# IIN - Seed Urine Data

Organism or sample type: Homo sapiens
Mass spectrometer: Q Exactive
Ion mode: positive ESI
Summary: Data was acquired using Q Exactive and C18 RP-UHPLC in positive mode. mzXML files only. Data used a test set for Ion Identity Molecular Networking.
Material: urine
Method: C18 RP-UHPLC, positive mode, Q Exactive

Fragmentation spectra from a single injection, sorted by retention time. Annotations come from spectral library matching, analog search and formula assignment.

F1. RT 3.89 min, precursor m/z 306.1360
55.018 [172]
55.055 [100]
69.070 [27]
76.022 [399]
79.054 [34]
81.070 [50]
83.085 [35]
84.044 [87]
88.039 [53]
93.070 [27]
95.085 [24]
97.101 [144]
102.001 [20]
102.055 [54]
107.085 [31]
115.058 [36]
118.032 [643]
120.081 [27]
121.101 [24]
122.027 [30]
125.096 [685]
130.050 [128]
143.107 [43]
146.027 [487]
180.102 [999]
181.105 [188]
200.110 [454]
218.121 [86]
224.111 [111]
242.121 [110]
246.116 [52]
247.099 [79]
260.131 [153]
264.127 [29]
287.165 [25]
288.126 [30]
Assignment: Likely formula C13H23NO5S ([M+H]+, ion C13H24NO5S+). (p = 0.97).
Assigned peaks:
  m/z 55.018 C3H3O+
  m/z 55.055 C4H7+
  m/z 76.022 C2H6NS+
  m/z 81.070 C6H9+
  m/z 84.044 C4H6NO+
  m/z 88.039 C3H6NO2+
  m/z 97.101 C7H13+
  m/z 102.055 C4H8NO2+
  m/z 118.032 C4H8NOS+
  m/z 125.096 C8H13O+
  m/z 130.050 C5H8NO3+
  m/z 143.107 C8H15O2+
  m/z 146.027 C5H8NO2S+
  m/z 180.102 C10H14NO2+
  m/z 200.110 C10H18NOS+
  m/z 218.121 C10H20NO2S+
  m/z 224.111 C12H18NOS+
  m/z 242.121 C12H20NO2S+
  m/z 246.116 C11H20NO3S+
  m/z 247.099 C11H19O4S+
  m/z 260.131 C12H22NO3S+

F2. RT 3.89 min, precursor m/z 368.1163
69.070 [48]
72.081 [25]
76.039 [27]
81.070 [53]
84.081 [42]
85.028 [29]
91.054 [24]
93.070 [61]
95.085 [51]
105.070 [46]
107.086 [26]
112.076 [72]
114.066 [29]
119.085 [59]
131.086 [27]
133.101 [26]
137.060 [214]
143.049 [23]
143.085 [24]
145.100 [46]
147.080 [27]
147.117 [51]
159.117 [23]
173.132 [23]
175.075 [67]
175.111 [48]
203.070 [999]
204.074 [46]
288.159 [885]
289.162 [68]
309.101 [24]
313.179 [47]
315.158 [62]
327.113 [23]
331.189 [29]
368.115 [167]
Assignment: Likely formula C17H21NO6S ([M+H]+, ion C17H22NO6S+). (p = 0.95).
Candidates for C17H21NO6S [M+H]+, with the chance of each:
  COc1cc(C=CC=CC(=O)N2CCCCC2)ccc1OS(=O)(=O)O (in silico): 0.21
  none of these: 0.79
Assigned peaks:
  m/z 69.070 C5H9+
  m/z 81.070 C6H9+
  m/z 84.081 C5H10N+
  m/z 93.070 C7H9+
  m/z 95.085 C7H11+
  m/z 105.070 C8H9+
  m/z 112.076 C6H10NO+
  m/z 119.085 C9H11+
  m/z 137.060 C8H9O2+
  m/z 145.100 C11H13+
  m/z 147.117 C11H15+
  m/z 175.075 C11H11O2+
  m/z 175.111 C12H15O+
  m/z 203.070 C12H11O3+
  m/z 288.159 C17H22NO3+
  m/z 368.115 C17H22NO6S+ precursor

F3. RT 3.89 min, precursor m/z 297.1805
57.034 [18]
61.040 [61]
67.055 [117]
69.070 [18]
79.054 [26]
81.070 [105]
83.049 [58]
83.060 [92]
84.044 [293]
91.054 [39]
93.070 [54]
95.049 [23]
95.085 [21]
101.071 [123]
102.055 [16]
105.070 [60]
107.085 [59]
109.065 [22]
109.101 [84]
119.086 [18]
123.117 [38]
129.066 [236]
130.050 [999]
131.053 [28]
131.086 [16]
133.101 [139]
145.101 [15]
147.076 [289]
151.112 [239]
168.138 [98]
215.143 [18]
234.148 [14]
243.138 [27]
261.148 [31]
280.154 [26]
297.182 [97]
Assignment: Likely formula C15H24N2O4 ([M+H]+, ion C15H25N2O4+). Class: Carboxylic acids and derivatives. (p = 0.73).
Assigned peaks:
  m/z 67.055 C5H7+
  m/z 81.070 C6H9+
  m/z 83.049 C5H7O+
  m/z 83.060 C4H7N2+
  m/z 84.044 C4H6NO+
  m/z 93.070 C7H9+
  m/z 101.071 C4H9N2O+
  m/z 105.070 C8H9+
  m/z 107.085 C8H11+
  m/z 109.101 C8H13+
  m/z 129.066 C5H9N2O2+
  m/z 130.050 C5H8NO3+
  m/z 133.101 C10H13+
  m/z 147.076 C5H11N2O3+
  m/z 151.112 C10H15O+
  m/z 168.138 C10H18NO+
  m/z 297.182 C15H25N2O4+ precursor

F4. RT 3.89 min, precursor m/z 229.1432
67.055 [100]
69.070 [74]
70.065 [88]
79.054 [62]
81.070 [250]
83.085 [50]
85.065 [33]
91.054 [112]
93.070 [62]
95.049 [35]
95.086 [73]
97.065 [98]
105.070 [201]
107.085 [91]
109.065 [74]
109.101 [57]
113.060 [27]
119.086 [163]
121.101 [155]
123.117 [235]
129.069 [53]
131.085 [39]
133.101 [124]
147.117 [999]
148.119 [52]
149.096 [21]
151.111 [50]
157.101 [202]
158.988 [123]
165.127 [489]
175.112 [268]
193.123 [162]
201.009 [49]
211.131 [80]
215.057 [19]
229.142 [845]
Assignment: Level 3: C12H20O4 | [M+H]+ | FA 12:2;O2 or isomer.
Assigned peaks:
  m/z 67.055 C5H7+
  m/z 69.070 C5H9+
  m/z 79.054 C6H7+
  m/z 81.070 C6H9+
  m/z 83.085 C6H11+
  m/z 85.065 C5H9O+
  m/z 91.054 C7H7+
  m/z 93.070 C7H9+
  m/z 95.049 C6H7O+
  m/z 95.086 C7H11+
  m/z 97.065 C6H9O+
  m/z 105.070 C8H9+
  m/z 107.085 C8H11+
  m/z 109.065 C7H9O+
  m/z 109.101 C8H13+
  m/z 113.060 C6H9O2+
  m/z 119.086 C9H11+
  m/z 121.101 C9H13+
  m/z 123.117 C9H15+
  m/z 129.069 C10H9+
  m/z 133.101 C10H13+
  m/z 147.117 C11H15+
  m/z 157.101 C12H13+
  m/z 165.127 C11H17O+
  m/z 175.112 C12H15O+
  m/z 193.123 C12H17O2+
  m/z 229.142 C12H21O4+ precursor

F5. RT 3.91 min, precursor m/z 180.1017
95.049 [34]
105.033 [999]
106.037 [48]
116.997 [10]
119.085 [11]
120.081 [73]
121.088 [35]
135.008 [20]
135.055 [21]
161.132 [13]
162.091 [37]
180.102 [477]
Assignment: Ion formula C10H14NO2+; adduct and structure open. Possibly formed in the source. (p = 1.00) Possibly an in-source product of F1.
Assigned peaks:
  m/z 105.033 C7H5O+
  m/z 120.081 C8H10N+
  m/z 180.102 C10H14NO2+ precursor

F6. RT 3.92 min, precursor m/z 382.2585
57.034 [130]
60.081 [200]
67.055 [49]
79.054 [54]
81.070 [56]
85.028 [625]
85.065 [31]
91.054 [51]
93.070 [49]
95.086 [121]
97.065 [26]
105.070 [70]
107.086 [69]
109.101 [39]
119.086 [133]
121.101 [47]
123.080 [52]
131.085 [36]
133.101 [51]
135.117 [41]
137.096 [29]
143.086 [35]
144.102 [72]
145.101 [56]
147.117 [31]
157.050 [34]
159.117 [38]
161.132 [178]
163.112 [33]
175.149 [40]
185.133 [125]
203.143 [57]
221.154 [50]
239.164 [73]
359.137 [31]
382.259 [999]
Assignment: Level 3: CAR 14:3;O | C21H35NO5 | [M+H]+.
Assigned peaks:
  m/z 57.034 C3H5O+
  m/z 60.081 C3H10N+
  m/z 67.055 C5H7+
  m/z 79.054 C6H7+
  m/z 81.070 C6H9+
  m/z 85.028 C4H5O2+
  m/z 85.065 C5H9O+
  m/z 91.054 C7H7+
  m/z 93.070 C7H9+
  m/z 95.086 C7H11+
  m/z 97.065 C6H9O+
  m/z 105.070 C8H9+
  m/z 107.086 C8H11+
  m/z 109.101 C8H13+
  m/z 119.086 C9H11+
  m/z 121.101 C9H13+
  m/z 123.080 C8H11O+
  m/z 131.085 C10H11+
  m/z 133.101 C10H13+
  m/z 135.117 C10H15+
  m/z 137.096 C9H13O+
  m/z 143.086 C11H11+
  m/z 144.102 C7H14NO2+
  m/z 145.101 C11H13+
  m/z 147.117 C11H15+
  m/z 157.050 C7H9O4+
  m/z 159.117 C12H15+
  m/z 161.132 C12H17+
  m/z 163.112 C11H15O+
  m/z 175.149 C13H19+
  m/z 185.133 C14H17+
  m/z 203.143 C14H19O+
  m/z 221.154 C14H21O2+
  m/z 239.164 C14H23O3+
  m/z 382.259 C21H36NO5+ precursor

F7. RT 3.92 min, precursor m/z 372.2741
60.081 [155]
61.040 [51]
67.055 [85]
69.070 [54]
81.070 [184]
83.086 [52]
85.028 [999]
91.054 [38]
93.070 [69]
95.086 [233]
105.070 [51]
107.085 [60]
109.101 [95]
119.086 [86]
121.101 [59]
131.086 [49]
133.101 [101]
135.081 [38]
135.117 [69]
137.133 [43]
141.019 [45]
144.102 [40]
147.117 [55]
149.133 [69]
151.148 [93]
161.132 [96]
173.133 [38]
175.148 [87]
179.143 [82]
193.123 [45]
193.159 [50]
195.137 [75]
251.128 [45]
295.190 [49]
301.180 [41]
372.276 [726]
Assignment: Lipid: CAR 13:1;O (C20H37NO5, [M+H]+). Only the carbons, unsaturation and extra oxygens of the chain are known.
Assigned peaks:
  m/z 60.081 C3H10N+
  m/z 67.055 C5H7+
  m/z 69.070 C5H9+
  m/z 81.070 C6H9+
  m/z 83.086 C6H11+
  m/z 85.028 C4H5O2+
  m/z 93.070 C7H9+
  m/z 95.086 C7H11+
  m/z 105.070 C8H9+
  m/z 107.085 C8H11+
  m/z 109.101 C8H13+
  m/z 119.086 C9H11+
  m/z 121.101 C9H13+
  m/z 131.086 C10H11+
  m/z 133.101 C10H13+
  m/z 135.117 C10H15+
  m/z 137.133 C10H17+
  m/z 141.019 C6H5O4+
  m/z 144.102 C7H14NO2+
  m/z 147.117 C11H15+
  m/z 149.133 C11H17+
  m/z 151.148 C11H19+
  m/z 161.132 C12H17+
  m/z 175.148 C13H19+
  m/z 179.143 C12H19O+
  m/z 193.123 C12H17O2+
  m/z 193.159 C13H21O+
  m/z 295.190 C17H27O4+
  m/z 372.276 C20H38NO5+ precursor

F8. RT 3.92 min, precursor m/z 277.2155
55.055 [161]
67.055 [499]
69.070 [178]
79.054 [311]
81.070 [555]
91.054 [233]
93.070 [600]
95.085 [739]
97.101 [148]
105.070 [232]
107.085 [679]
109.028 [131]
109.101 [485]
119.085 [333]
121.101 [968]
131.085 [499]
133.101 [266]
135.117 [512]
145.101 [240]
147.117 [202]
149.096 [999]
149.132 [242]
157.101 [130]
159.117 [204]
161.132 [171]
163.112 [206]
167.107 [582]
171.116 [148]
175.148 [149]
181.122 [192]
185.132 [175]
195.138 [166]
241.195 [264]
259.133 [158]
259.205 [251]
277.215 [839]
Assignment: Ion formula C18H29O2+; adduct and structure open. Class: Fatty Acyls. (p = 1.00).
Assigned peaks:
  m/z 55.055 C4H7+
  m/z 67.055 C5H7+
  m/z 69.070 C5H9+
  m/z 79.054 C6H7+
  m/z 81.070 C6H9+
  m/z 91.054 C7H7+
  m/z 93.070 C7H9+
  m/z 95.085 C7H11+
  m/z 97.101 C7H13+
  m/z 105.070 C8H9+
  m/z 107.085 C8H11+
  m/z 109.028 C6H5O2+
  m/z 109.101 C8H13+
  m/z 119.085 C9H11+
  m/z 121.101 C9H13+
  m/z 131.085 C10H11+
  m/z 133.101 C10H13+
  m/z 135.117 C10H15+
  m/z 145.101 C11H13+
  m/z 147.117 C11H15+
  m/z 149.096 C10H13O+
  m/z 149.132 C11H17+
  m/z 159.117 C12H15+
  m/z 161.132 C12H17+
  m/z 163.112 C11H15O+
  m/z 167.107 C10H15O2+
  m/z 175.148 C13H19+
  m/z 181.122 C11H17O2+
  m/z 195.138 C12H19O2+
  m/z 241.195 C18H25+
  m/z 259.205 C18H27O+
  m/z 277.215 C18H29O2+ precursor

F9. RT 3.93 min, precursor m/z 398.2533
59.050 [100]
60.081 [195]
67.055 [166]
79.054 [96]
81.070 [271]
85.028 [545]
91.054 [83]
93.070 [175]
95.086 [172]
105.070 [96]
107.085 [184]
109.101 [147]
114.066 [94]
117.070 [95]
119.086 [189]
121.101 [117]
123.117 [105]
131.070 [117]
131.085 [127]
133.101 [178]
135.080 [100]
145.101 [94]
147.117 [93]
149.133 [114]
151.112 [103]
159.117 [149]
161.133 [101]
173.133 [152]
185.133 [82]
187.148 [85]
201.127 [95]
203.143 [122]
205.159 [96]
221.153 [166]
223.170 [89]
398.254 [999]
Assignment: CAR 14:3;O2, C21H35NO6, [M+H]+; acylcarnitine by its class-specific fragments. Only the carbons, unsaturation and extra oxygens of the chain are known.
Assigned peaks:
  m/z 59.050 C3H7O+
  m/z 60.081 C3H10N+
  m/z 67.055 C5H7+
  m/z 79.054 C6H7+
  m/z 81.070 C6H9+
  m/z 85.028 C4H5O2+
  m/z 91.054 C7H7+
  m/z 93.070 C7H9+
  m/z 95.086 C7H11+
  m/z 105.070 C8H9+
  m/z 107.085 C8H11+
  m/z 109.101 C8H13+
  m/z 117.070 C9H9+
  m/z 119.086 C9H11+
  m/z 121.101 C9H13+
  m/z 123.117 C9H15+
  m/z 131.070 C6H11O3+
  m/z 131.085 C10H11+
  m/z 133.101 C10H13+
  m/z 135.080 C9H11O+
  m/z 145.101 C11H13+
  m/z 147.117 C11H15+
  m/z 149.133 C11H17+
  m/z 151.112 C10H15O+
  m/z 159.117 C12H15+
  m/z 161.133 C12H17+
  m/z 173.133 C13H17+
  m/z 185.133 C14H17+
  m/z 187.148 C14H19+
  m/z 201.127 C14H17O+
  m/z 203.143 C14H19O+
  m/z 205.159 C14H21O+
  m/z 221.153 C14H21O2+
  m/z 223.170 C14H23O2+
  m/z 398.254 C21H36NO6+ precursor

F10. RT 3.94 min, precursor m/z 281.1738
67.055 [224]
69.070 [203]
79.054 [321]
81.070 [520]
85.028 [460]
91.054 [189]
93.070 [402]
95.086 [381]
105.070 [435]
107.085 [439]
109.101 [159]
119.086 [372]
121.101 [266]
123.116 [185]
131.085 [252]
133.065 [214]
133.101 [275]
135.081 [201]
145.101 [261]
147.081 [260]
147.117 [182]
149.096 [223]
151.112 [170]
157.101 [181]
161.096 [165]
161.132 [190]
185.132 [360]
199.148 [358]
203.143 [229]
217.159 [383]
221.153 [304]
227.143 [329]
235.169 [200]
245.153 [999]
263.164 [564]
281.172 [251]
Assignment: Ion formula C16H25O4+; adduct and structure open. (p = 1.00).
Assigned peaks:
  m/z 67.055 C5H7+
  m/z 69.070 C5H9+
  m/z 79.054 C6H7+
  m/z 81.070 C6H9+
  m/z 85.028 C4H5O2+
  m/z 91.054 C7H7+
  m/z 93.070 C7H9+
  m/z 95.086 C7H11+
  m/z 105.070 C8H9+
  m/z 107.085 C8H11+
  m/z 109.101 C8H13+
  m/z 119.086 C9H11+
  m/z 121.101 C9H13+
  m/z 123.116 C9H15+
  m/z 131.085 C10H11+
  m/z 133.065 C9H9O+
  m/z 133.101 C10H13+
  m/z 135.081 C9H11O+
  m/z 145.101 C11H13+
  m/z 147.081 C10H11O+
  m/z 147.117 C11H15+
  m/z 149.096 C10H13O+
  m/z 151.112 C10H15O+
  m/z 161.096 C11H13O+
  m/z 161.132 C12H17+
  m/z 185.132 C14H17+
  m/z 199.148 C15H19+
  m/z 203.143 C14H19O+
  m/z 217.159 C15H21O+
  m/z 221.153 C14H21O2+
  m/z 227.143 C16H19O+
  m/z 235.169 C15H23O2+
  m/z 245.153 C16H21O2+
  m/z 263.164 C16H23O3+
  m/z 281.172 C16H25O4+ precursor

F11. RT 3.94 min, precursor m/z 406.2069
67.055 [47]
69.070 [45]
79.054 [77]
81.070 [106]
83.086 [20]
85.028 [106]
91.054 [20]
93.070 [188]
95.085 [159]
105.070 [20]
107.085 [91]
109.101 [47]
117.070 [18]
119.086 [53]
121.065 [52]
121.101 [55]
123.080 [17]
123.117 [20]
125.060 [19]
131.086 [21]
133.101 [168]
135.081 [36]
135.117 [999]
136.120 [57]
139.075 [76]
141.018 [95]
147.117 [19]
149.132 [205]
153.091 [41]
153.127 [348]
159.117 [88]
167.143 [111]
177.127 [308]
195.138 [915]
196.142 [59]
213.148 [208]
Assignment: Likely formula C18H28O9 ([M+NH4]+, ion C18H32NO9+). (p = 0.98).
Assigned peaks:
  m/z 67.055 C5H7+
  m/z 69.070 C5H9+
  m/z 79.054 C6H7+
  m/z 81.070 C6H9+
  m/z 85.028 C4H5O2+
  m/z 93.070 C7H9+
  m/z 95.085 C7H11+
  m/z 107.085 C8H11+
  m/z 109.101 C8H13+
  m/z 119.086 C9H11+
  m/z 121.065 C8H9O+
  m/z 121.101 C9H13+
  m/z 133.101 C10H13+
  m/z 135.117 C10H15+
  m/z 139.075 C8H11O2+
  m/z 141.018 C6H5O4+
  m/z 149.132 C11H17+
  m/z 153.091 C9H13O2+
  m/z 153.127 C10H17O+
  m/z 159.117 C12H15+
  m/z 167.143 C11H19O+
  m/z 177.127 C12H17O+
  m/z 195.138 C12H19O2+
  m/z 213.148 C12H21O3+

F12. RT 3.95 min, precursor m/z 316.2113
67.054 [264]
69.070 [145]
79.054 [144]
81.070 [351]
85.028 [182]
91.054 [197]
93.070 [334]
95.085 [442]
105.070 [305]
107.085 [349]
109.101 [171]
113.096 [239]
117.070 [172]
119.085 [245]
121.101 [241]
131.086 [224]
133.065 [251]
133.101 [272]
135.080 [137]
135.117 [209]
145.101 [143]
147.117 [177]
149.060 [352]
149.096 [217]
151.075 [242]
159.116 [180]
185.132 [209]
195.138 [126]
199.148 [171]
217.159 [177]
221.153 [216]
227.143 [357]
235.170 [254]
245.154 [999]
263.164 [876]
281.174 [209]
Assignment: Ion formula C16H30NO5+; adduct and structure open. (p = 1.00).
Assigned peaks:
  m/z 67.054 C5H7+
  m/z 69.070 C5H9+
  m/z 79.054 C6H7+
  m/z 81.070 C6H9+
  m/z 85.028 C4H5O2+
  m/z 91.054 C7H7+
  m/z 93.070 C7H9+
  m/z 95.085 C7H11+
  m/z 105.070 C8H9+
  m/z 107.085 C8H11+
  m/z 109.101 C8H13+
  m/z 113.096 C7H13O+
  m/z 117.070 C9H9+
  m/z 119.085 C9H11+
  m/z 121.101 C9H13+
  m/z 131.086 C10H11+
  m/z 133.065 C9H9O+
  m/z 133.101 C10H13+
  m/z 135.080 C9H11O+
  m/z 135.117 C10H15+
  m/z 145.101 C11H13+
  m/z 147.117 C11H15+
  m/z 149.060 C9H9O2+
  m/z 149.096 C10H13O+
  m/z 151.075 C9H11O2+
  m/z 159.116 C12H15+
  m/z 185.132 C14H17+
  m/z 195.138 C12H19O2+
  m/z 199.148 C15H19+
  m/z 217.159 C15H21O+
  m/z 221.153 C14H21O2+
  m/z 227.143 C16H19O+
  m/z 235.170 C15H23O2+
  m/z 245.154 C16H21O2+
  m/z 263.164 C16H23O3+
  m/z 281.174 C16H25O4+

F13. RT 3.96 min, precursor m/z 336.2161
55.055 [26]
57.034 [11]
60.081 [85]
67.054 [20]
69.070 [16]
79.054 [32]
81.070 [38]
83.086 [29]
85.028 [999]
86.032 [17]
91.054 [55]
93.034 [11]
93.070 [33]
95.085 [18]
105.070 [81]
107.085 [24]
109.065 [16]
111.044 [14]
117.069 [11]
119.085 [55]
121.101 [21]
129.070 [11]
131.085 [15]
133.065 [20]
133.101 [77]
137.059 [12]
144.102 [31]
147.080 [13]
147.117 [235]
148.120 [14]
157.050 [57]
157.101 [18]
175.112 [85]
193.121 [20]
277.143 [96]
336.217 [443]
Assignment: Ion formula C19H30NO4+; adduct and structure open. (p = 1.00).
Assigned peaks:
  m/z 60.081 C3H10N+
  m/z 85.028 C4H5O2+
  m/z 91.054 C7H7+
  m/z 105.070 C8H9+
  m/z 119.085 C9H11+
  m/z 133.101 C10H13+
  m/z 147.117 C11H15+
  m/z 157.050 C7H9O4+
  m/z 175.112 C12H15O+
  m/z 277.143 C16H21O4+
  m/z 336.217 C19H30NO4+ precursor

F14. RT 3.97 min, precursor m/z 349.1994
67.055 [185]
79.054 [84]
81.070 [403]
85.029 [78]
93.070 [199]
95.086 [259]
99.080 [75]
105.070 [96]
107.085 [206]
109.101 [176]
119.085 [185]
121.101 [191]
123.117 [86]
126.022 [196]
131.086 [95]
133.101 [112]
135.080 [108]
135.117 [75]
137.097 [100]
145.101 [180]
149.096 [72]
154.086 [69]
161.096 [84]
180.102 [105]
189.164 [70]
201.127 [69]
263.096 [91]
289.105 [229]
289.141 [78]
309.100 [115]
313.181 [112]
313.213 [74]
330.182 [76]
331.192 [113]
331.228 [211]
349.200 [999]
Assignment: Ion formula C18H30NaO5+; adduct and structure open. Another ion of the same compound would help confirm this. (p = 0.90).
Assigned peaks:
  m/z 67.055 C5H7+
  m/z 79.054 C6H7+
  m/z 81.070 C6H9+
  m/z 85.029 C4H5O2+
  m/z 93.070 C7H9+
  m/z 95.086 C7H11+
  m/z 99.080 C6H11O+
  m/z 105.070 C8H9+
  m/z 107.085 C8H11+
  m/z 109.101 C8H13+
  m/z 119.085 C9H11+
  m/z 121.101 C9H13+
  m/z 123.117 C9H15+
  m/z 131.086 C10H11+
  m/z 133.101 C10H13+
  m/z 135.080 C9H11O+
  m/z 135.117 C10H15+
  m/z 137.097 C9H13O+
  m/z 145.101 C11H13+
  m/z 149.096 C10H13O+
  m/z 161.096 C11H13O+
  m/z 189.164 C14H21+
  m/z 289.141 C15H22NaO4+
  m/z 349.200 C18H30NaO5+ precursor

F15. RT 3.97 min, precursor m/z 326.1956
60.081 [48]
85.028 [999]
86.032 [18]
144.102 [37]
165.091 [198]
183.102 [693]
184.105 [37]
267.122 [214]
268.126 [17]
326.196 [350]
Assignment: Fragments are those of a acylcarnitine. Mass fits CAR 10:3;O, C17H27NO5, as [M+H]+.
Assigned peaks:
  m/z 60.081 C3H10N+
  m/z 85.028 C4H5O2+
  m/z 165.091 C10H13O2+
  m/z 183.102 C10H15O3+
  m/z 267.122 C14H19O5+
  m/z 326.196 C17H28NO5+ precursor

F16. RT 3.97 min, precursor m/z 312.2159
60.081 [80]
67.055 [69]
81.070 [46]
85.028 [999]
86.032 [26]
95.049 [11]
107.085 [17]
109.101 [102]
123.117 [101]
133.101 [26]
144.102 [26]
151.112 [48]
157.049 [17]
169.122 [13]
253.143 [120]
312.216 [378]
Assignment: Fragments are those of a acylcarnitine. Mass fits CAR 10:2, C17H29NO4, as [M+H]+.
Assigned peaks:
  m/z 60.081 C3H10N+
  m/z 67.055 C5H7+
  m/z 81.070 C6H9+
  m/z 85.028 C4H5O2+
  m/z 109.101 C8H13+
  m/z 123.117 C9H15+
  m/z 151.112 C10H15O+
  m/z 253.143 C14H21O4+
  m/z 312.216 C17H30NO4+ precursor

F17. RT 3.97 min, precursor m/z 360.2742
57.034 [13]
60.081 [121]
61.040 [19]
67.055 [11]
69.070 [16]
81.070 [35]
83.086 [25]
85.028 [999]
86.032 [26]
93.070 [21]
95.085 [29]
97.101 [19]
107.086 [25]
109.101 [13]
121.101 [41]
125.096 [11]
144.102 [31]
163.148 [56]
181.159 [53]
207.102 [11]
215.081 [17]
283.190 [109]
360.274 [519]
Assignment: Fragments are those of a acylcarnitine. Mass fits CAR 12:0;O, C19H37NO5, as [M+H]+.
Assigned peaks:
  m/z 60.081 C3H10N+
  m/z 85.028 C4H5O2+
  m/z 121.101 C9H13+
  m/z 163.148 C12H19+
  m/z 181.159 C12H21O+
  m/z 283.190 C16H27O4+
  m/z 360.274 C19H38NO5+ precursor

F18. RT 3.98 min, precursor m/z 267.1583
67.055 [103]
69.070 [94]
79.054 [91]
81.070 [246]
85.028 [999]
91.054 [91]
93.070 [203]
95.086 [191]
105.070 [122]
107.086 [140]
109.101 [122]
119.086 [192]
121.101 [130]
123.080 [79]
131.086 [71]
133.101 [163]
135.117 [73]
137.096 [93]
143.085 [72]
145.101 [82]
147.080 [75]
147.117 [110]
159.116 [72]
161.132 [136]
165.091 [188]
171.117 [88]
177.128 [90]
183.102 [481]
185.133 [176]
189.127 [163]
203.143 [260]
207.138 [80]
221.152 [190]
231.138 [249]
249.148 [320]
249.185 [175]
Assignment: Ion formula C15H23O4+; adduct and structure open. (p = 0.99).
Assigned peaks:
  m/z 67.055 C5H7+
  m/z 69.070 C5H9+
  m/z 79.054 C6H7+
  m/z 81.070 C6H9+
  m/z 85.028 C4H5O2+
  m/z 91.054 C7H7+
  m/z 93.070 C7H9+
  m/z 95.086 C7H11+
  m/z 105.070 C8H9+
  m/z 107.086 C8H11+
  m/z 109.101 C8H13+
  m/z 119.086 C9H11+
  m/z 121.101 C9H13+
  m/z 123.080 C8H11O+
  m/z 131.086 C10H11+
  m/z 133.101 C10H13+
  m/z 135.117 C10H15+
  m/z 137.096 C9H13O+
  m/z 143.085 C11H11+
  m/z 145.101 C11H13+
  m/z 147.080 C10H11O+
  m/z 147.117 C11H15+
  m/z 159.116 C12H15+
  m/z 161.132 C12H17+
  m/z 165.091 C10H13O2+
  m/z 171.117 C13H15+
  m/z 177.128 C12H17O+
  m/z 183.102 C10H15O3+
  m/z 185.133 C14H17+
  m/z 189.127 C13H17O+
  m/z 203.143 C14H19O+
  m/z 207.138 C13H19O2+
  m/z 231.138 C15H19O2+
  m/z 249.148 C15H21O3+
